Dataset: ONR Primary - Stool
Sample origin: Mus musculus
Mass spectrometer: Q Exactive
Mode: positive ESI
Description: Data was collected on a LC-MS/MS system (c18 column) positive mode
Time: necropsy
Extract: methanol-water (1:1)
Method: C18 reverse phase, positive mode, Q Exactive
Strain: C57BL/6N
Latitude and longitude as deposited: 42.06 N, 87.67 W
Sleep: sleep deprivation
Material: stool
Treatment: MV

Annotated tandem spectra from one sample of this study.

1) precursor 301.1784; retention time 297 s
(301.1796) 23 "C19H25O3+ (precursor)" / (283.1685) 27 "C19H23O2+ (H2O lost)" / (203.1060) 20 "C13H15O2+ (C6H10O lost)" / (177.0908) 12 "C11H13O2+" / (165.0909) 100 "C10H13O2+" / (145.1011) 7 "C11H13+" / (125.0961) 11 "C8H13O+" / (95.0849) 9 "C7H11+" / (93.0697) 7 "C7H9+" / (81.0699) 6 "C6H9+"
Result: Composition C19H25O3+; not identified further.

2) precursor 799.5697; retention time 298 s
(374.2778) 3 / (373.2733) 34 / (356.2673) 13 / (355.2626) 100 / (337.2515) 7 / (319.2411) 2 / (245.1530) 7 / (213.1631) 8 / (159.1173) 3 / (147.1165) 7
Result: Not annotated.

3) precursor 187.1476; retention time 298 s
(187.1479) 100 "C14H19+ (precursor)" / (172.1246) 8 / (159.1166) 13 "C12H15+ (C2H4 lost)" / (146.1043) 5 / (145.1010) 85 "C11H13+ (C3H6 lost)" / (131.0853) 18 "C10H11+ (C4H8 lost)" / (119.0853) 6 "C9H11+ (C5H8 lost)" / (117.0697) 4 "C9H9+ (C5H10 lost)" / (105.0696) 4 "C8H9+ (C6H10 lost)" / (88.0214) 7
Result: Composition C14H19+; not identified further. Possibly formed in the source.

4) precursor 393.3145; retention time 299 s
(393.3159) 98 "C28H41O+ (precursor)" / (201.1635) 39 "C15H21+" / (187.1479) 100 "C14H19+" / (173.1322) 48 "C13H17+" / (159.1166) 29 "C12H15+" / (145.1008) 45 "C11H13+" / (119.0853) 46 "C9H11+" / (105.0696) 29 "C8H9+" / (95.0854) 41 "C7H11+" / (81.0699) 22 "C6H9+"
Result: Composition C28H41O+; not identified further.

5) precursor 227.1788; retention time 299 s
(227.1792) 100 "C17H23+ (precursor)" / (199.1480) 3 "C15H19+ (C2H4 lost)" / (185.1324) 13 "C14H17+ (C3H6 lost)" / (171.1164) 79 "C13H15+ (C4H8 lost)" / (157.1007) 19 "C12H13+ (C5H10 lost)" / (156.0927) 4 / (145.1010) 5 "C11H13+ (C6H10 lost)" / (143.0851) 13 "C11H11+ (C6H12 lost)" / (133.1011) 4 "C10H13+ (C7H10 lost)" / (119.0852) 4 "C9H11+"
Result: Composition C17H23+; not identified further.

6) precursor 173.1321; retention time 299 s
(173.1323) 100 "C13H17+ (precursor)" / (158.1087) 10 "C12H14+•" / (150.0142) 17 / (149.9405) 18 / (145.1010) 20 "C11H13+ (C2H4 lost)" / (131.9296) 10 / (131.0854) 62 "C10H11+ (C3H6 lost)" / (122.0190) 12 / (117.0697) 8 "C9H9+ (C4H8 lost)" / (90.9031) 10
Result: Composition C13H17+; not identified further.
Possible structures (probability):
0.10 4,6,7-trimethyl-1,2,3,4-tetrahydronaphthalen-1-ol, Cc1cc2c(cc1C)C(O)CCC2C as [M+H-H2O]+
0.04 2,2,4,7-tetramethyl-1,3-dihydroinden-1-ol, Cc1ccc(C)c2c1CC(C)(C)C2O as [M+H-H2O]+
0.03 1,1,6-Trimethyl-1,2-dihydronaphthalene, Cc1ccc2c(c1)C=CCC2(C)C as [M+H]+
0.83 other

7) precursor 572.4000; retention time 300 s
(189.1112) 7 "C9H17O4+" / (131.0700) 100 "C6H11O3+" / (103.0754) 14 "C5H11O2+" / (100.1033) 6 / (95.0858) 7 "C7H11+" / (59.0495) 100 "C3H7O+" / (58.9611) 5
Result: C27H58NO11+; most likely C27H54O11 as [M+NH4]+. No structure assigned.
Possible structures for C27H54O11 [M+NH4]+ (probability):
0.10 CC(O)COC(C)COC(C)COC(C)COC(C)COC(C)COC(C)COC(C)COC(C)C(=O)O (in silico)
0.08 CC(O)COC(C)COC(C)COC(C)C(=O)OC(C)COC(C)COC(C)COC(C)COC(C)CO
0.07 CC(O)COC(C)COC(C)COC(C)COC(C)COC(C)COC(C)COC(C)COCCC(=O)O
0.75 other

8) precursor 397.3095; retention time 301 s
(397.3099) 100 "C27H41O2+ (precursor)" / (255.2100) 9 "C19H27+" / (213.1638) 15 "C16H21+" / (159.1166) 17 "C12H15+" / (145.1013) 16 "C11H13+" / (109.1011) 17 "C8H13+" / (107.0855) 14 "C8H11+" / (105.0696) 9 "C8H9+" / (95.0854) 26 "C7H11+" / (81.0699) 20 "C6H9+"
Result: Composition C27H41O2+; not identified further. Class: Steroids and steroid derivatives.
Possible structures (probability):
0.22 3beta,7alpha-Dihydroxy-5-cholestenoate, CC(CCCC(C)C1CCC2C3C(O)C=C4CC(O)CCC4(C)C3CCC12C)C(=O)O as [M+H-2H2O]+
0.04 CC(CCCC(C)C1CCC2C3C=CC4=CC(O)CCC4(C)C3CCC12C)C(=O)O as [M+H-H2O]+
0.04 3beta,4beta-dihydroxycholest-5-en-26-oate, CC(CCCC(C)C1CCC2C3CC=C4C(O)C(O)CCC4(C)C3CCC12C)C(=O)O as [M+H-2H2O]+
0.70 other

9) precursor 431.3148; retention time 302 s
(413.3049) 100 "C27H41O3+ (H2O lost)" / (271.2076) 22 / (255.2105) 18 "C19H27+" / (253.1959) 19 "C19H25+" / (173.1324) 20 "C13H17+" / (159.1171) 19 "C12H15+" / (107.0856) 23 "C8H11+" / (95.0854) 28 "C7H11+" / (81.0700) 25 "C6H9+" / (79.0544) 19 "C6H7+"
Result: Composition C27H43O4+; not identified further. Class: Steroids and steroid derivatives.
Possible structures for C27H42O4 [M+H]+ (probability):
0.14 CC(CCC1OC2CC3C4CCC5CC(=O)CCC5(C)C4CCC3(C)C2C1C)C(=O)O
0.08 CC1=C(CCC(C)CO)OC2CC3C4CCC5CC(O)CCC5(C)C4CC(=O)C3(C)C12
0.06 CC1COC(C(C)C2CCC3C4CCC5C(=O)C(O)CCC5(C)C4CCC23C)C(=O)C1
0.72 other

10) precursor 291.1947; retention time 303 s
(291.1943) 87 "C18H27O3+ (precursor)" / (273.1843) 100 "C18H25O2+ (H2O lost)" / (245.1901) 25 "C17H25O+ (CH2O2 lost)" / (227.1793) 80 "C17H23+ (CH2O2 + H2O lost)" / (171.1165) 17 "C13H15+" / (161.1322) 20 "C12H17+" / (121.1011) 18 "C9H13+" / (119.0854) 17 "C9H11+" / (107.0854) 25 "C8H11+" / (95.0854) 22 "C7H11+"
Result: C18H27O3+; most likely C18H26O3 as [M+H]+. No structure assigned.

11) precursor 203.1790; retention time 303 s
(203.1792) 100 "C15H23+ (precursor)" / (161.1325) 15 "C12H17+ (C3H6 lost)" / (147.1165) 43 "C11H15+ (C4H8 lost)" / (133.1011) 30 "C10H13+ (C5H10 lost)" / (121.1011) 23 "C9H13+ (C6H10 lost)" / (119.0854) 23 "C9H11+ (C6H12 lost)" / (109.1012) 26 "C8H13+ (C7H10 lost)" / (107.0854) 23 "C8H11+ (C7H12 lost)" / (105.0699) 20 "C8H9+ (C7H14 lost)" / (95.0854) 34 "C7H11+"
Result: Composition C15H23+; not identified further.

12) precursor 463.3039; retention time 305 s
(337.2515) 7 "C24H33O+" / (289.2153) 14 "C19H29O2+" / (272.2088) 8 / (271.2051) 100 "C19H27O+" / (253.1947) 61 "C19H25+" / (211.1481) 7 "C16H19+" / (171.1167) 8 "C13H15+" / (159.1168) 8 "C12H15+" / (147.1164) 7 "C11H15+" / (126.0217) 15
Result: C27H43O6+; most likely C27H42O6 as [M+H]+. No structure assigned.

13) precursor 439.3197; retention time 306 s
(201.1634) 61 "C15H21+" / (189.1633) 62 "C14H21+" / (173.1323) 51 "C13H17+" / (147.1165) 51 "C11H15+" / (133.1009) 57 "C10H13+" / (121.1010) 57 "C9H13+" / (119.0853) 52 "C9H11+" / (109.1010) 73 "C8H13+" / (107.0854) 57 "C8H11+" / (95.0854) 100 "C7H11+"
Result: Composition C29H43O3+; not identified further.

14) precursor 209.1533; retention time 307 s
(209.1532) 100 "C13H21O2+ (precursor)" / (193.1212) 3 "C12H17O2+ (CH4 lost)" / (153.0907) 3 "C9H13O2+ (C4H8 lost)" / (149.1325) 2 "C11H17+ (C2H4O2 lost)" / (149.0597) 2 / (95.0853) 11 "C7H11+" / (93.0696) 7 "C7H9+" / (84.9597) 8 / (81.0697) 7 "C6H9+" / (67.0543) 3 "C5H7+"
Result: Composition C13H21O2+; not identified further.

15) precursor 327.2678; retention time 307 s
(327.2678) 70 "C23H35O+ (precursor)" / (309.2568) 31 "C23H33+ (H2O lost)" / (215.1794) 100 "C16H23+" / (201.1633) 20 "C15H21+" / (161.1322) 16 "C12H17+" / (149.1325) 12 "C11H17+" / (147.1166) 17 "C11H15+" / (145.1009) 10 "C11H13+" / (107.0855) 16 "C8H11+" / (95.0853) 10 "C7H11+"
Result: Composition C23H35O+; not identified further. Class: Steroids and steroid derivatives.

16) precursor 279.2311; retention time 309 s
(279.2316) 34 "C18H31O2+ (precursor)" / (173.1322) 11 / (137.1323) 15 "C10H17+" / (123.1165) 22 "C9H15+" / (121.1009) 11 "C9H13+" / (109.1011) 37 "C8H13+" / (95.0854) 83 "C7H11+" / (93.0697) 11 "C7H9+" / (81.0699) 100 "C6H9+" / (67.0545) 70 "C5H7+"
Result: Composition C18H31O2+; not identified further. Class: Fatty Acyls.

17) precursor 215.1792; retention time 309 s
(215.1793) 100 "C16H23+ (precursor)" / (173.1321) 7 "C13H17+ (C3H6 lost)" / (159.1166) 22 "C12H15+ (C4H8 lost)" / (151.9373) 7 / (145.1008) 17 "C11H13+ (C5H10 lost)" / (133.1009) 16 "C10H13+ (C6H10 lost)" / (121.1011) 13 "C9H13+ (C7H10 lost)" / (119.0855) 17 "C9H11+ (C7H12 lost)" / (107.0852) 13 "C8H11+" / (105.0697) 8 "C8H9+"
Result: Composition C16H23+; not identified further.

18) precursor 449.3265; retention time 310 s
(449.3298) 14 "C27H45O5+ (precursor)" / (431.3161) 24 "C27H43O4+ (H2O lost)" / (290.2187) 8 / (289.2155) 100 "C19H29O2+" / (271.2058) 25 "C19H27O+" / (270.1931) 7 / (253.1946) 27 / (159.1169) 7 "C12H15+" / (121.1010) 8 "C9H13+" / (107.0854) 7 "C8H11+"
Result: C27H45O5+; most likely C27H44O5 as [M+H]+. No structure assigned. Class: Steroids and steroid derivatives.

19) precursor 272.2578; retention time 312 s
(272.2578) 59 "C16H34NO2+ (precursor)" / (255.2517) 5 / (254.2472) 100 "C16H32NO+ (H2O lost)" / (254.1994) 5 / (240.0656) 28 / (192.9099) 5 / (105.0334) 76 / (100.0755) 20 "C5H10NO+" / (86.0600) 15 "C4H8NO+" / (84.9598) 8
Result: C16H34NO2+; most likely C16H33NO2 as [M+H]+. No structure assigned.

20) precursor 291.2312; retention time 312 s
(291.2312) 81 "C19H31O2+ (precursor)" / (149.1326) 64 "C11H17+" / (135.1167) 100 "C10H15+" / (121.1010) 74 "C9H13+" / (107.0854) 68 "C8H11+" / (95.0855) 48 "C7H11+" / (93.0699) 88 "C7H9+" / (81.0698) 57 "C6H9+" / (79.0543) 46 "C6H7+" / (67.0546) 30 "C5H7+"
Result: Composition C19H31O2+; not identified further. Class: Fatty Acyls.

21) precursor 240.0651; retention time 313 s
(240.0652) 100 "C14H10NO3+ (precursor)" / (225.1324) 2 / (163.0217) 1 / (162.0184) 25 / (106.0365) 1 / (105.0334) 38 "C7H5O+" / (53.0390) 1
Result: Composition C14H10NO3+; not identified further.

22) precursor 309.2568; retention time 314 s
(309.2570) 100 "C23H33+ (precursor)" / (213.1631) 11 "C16H21+ (C7H12 lost)" / (201.1639) 10 "C15H21+" / (199.1475) 12 "C15H19+" / (161.1322) 13 "C12H17+" / (149.1327) 9 "C11H17+" / (147.1166) 9 "C11H15+" / (145.1011) 18 "C11H13+" / (109.1008) 9 "C8H13+" / (95.0853) 9 "C7H11+"
Result: Composition C23H33+; not identified further. This ion alone may not settle the call.

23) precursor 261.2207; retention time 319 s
(261.2207) 100 "C18H29O+ (precursor)" / (243.2105) 30 "C18H27+ (H2O lost)" / (147.1168) 22 "C11H15+" / (135.1166) 30 "C10H15+" / (133.1008) 21 "C10H13+" / (121.1010) 45 "C9H13+" / (107.0854) 20 "C8H11+" / (95.0854) 23 "C7H11+" / (93.0698) 25 "C7H9+" / (81.0699) 24 "C6H9+"
Result: Composition C18H29O+; not identified further.

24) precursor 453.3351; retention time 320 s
(453.3378) 89 "C30H45O3+ (precursor)" / (203.1792) 48 "C15H23+" / (161.1326) 42 "C12H17+" / (159.1165) 41 "C12H15+" / (147.1166) 43 "C11H15+" / (135.1169) 37 "C10H15+" / (133.1009) 47 "C10H13+" / (121.1011) 51 "C9H13+" / (109.1012) 100 "C8H13+" / (95.0855) 72 "C7H11+"
Result: Composition C30H45O3+; not identified further. Class: Prenol lipids.

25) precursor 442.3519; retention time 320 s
(442.3516) 74 "C25H48NO5+ (precursor)" / (144.1018) 100 "C7H14NO2+" / (121.1011) 13 "C9H13+" / (109.1013) 18 "C8H13+" / (107.0852) 14 "C8H11+" / (95.0854) 23 "C7H11+" / (85.0284) 99 "C4H5O2+" / (81.0698) 16 "C6H9+" / (69.0702) 11 "C5H9+" / (60.0812) 14 "C3H10N+"
Result: Fragments are those of a acylcarnitine. Mass fits CAR 18:1;O, C25H47NO5, as [M+H]+. The places of the oxygens and of any double bond are not determined.

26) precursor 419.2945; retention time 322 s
(419.2935) 100 "C29H39O2+ (precursor)" / (373.2891) 19 "C28H37+ (CH2O2 lost)" / (201.1626) 19 / (199.1480) 35 "C15H19+" / (187.1477) 51 "C14H19+" / (185.1322) 28 "C14H17+" / (173.1322) 39 "C13H17+" / (171.1163) 22 "C13H15+" / (159.1164) 20 "C12H15+" / (145.1009) 27 "C11H13+"
Result: Composition C29H39O2+; not identified further.

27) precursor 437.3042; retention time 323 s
(437.3044) 100 "C29H41O3+ (precursor)" / (201.1634) 49 "C15H21+" / (187.1478) 67 "C14H19+" / (173.1322) 45 "C13H17+" / (171.1166) 34 "C13H15+" / (159.1167) 51 "C12H15+" / (145.1010) 43 "C11H13+" / (119.0854) 37 "C9H11+" / (107.0853) 35 "C8H11+" / (95.0854) 41 "C7H11+"
Result: Composition C29H41O3+; not identified further.

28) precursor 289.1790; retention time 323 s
(289.1793) 79 "C18H25O3+ (precursor)" / (271.1687) 94 "C18H23O2+ (H2O lost)" / (243.1741) 21 "C17H23O+ (CH2O2 lost)" / (225.1636) 60 "C17H21+ (CH2O2 + H2O lost)" / (169.0859) 69 "C9H13O3+" / (151.0752) 37 "C9H11O2+" / (123.0802) 66 "C8H11O+" / (121.1010) 100 "C9H13+" / (107.0854) 25 "C8H11+" / (95.0854) 28 "C7H11+"
Result: Composition C18H25O3+; not identified further.

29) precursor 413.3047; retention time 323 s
(413.3047) 36 "C27H41O3+ (precursor)" / (395.2927) 77 "C27H39O2+ (H2O lost)" / (367.2156) 95 / (253.1947) 78 "C19H25+" / (161.1324) 38 "C12H17+" / (159.1169) 70 "C12H15+" / (105.0699) 38 "C8H9+" / (95.0855) 100 "C7H11+" / (93.0695) 36 "C7H9+" / (81.0698) 37 "C6H9+"
Result: Composition C27H41O3+; not identified further. Class: Steroids and steroid derivatives.

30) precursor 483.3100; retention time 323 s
(231.1373) 58 "C15H19O2+" / (187.1484) 59 "C14H19+" / (185.1326) 59 "C14H17+" / (175.1479) 51 "C13H19+" / (171.1166) 55 "C13H15+" / (161.1326) 84 "C12H17+" / (159.1168) 100 "C12H15+" / (145.1010) 59 "C11H13+" / (107.0854) 50 "C8H11+" / (95.0855) 81 "C7H11+"
Result: Composition C30H43O5+; not identified further.
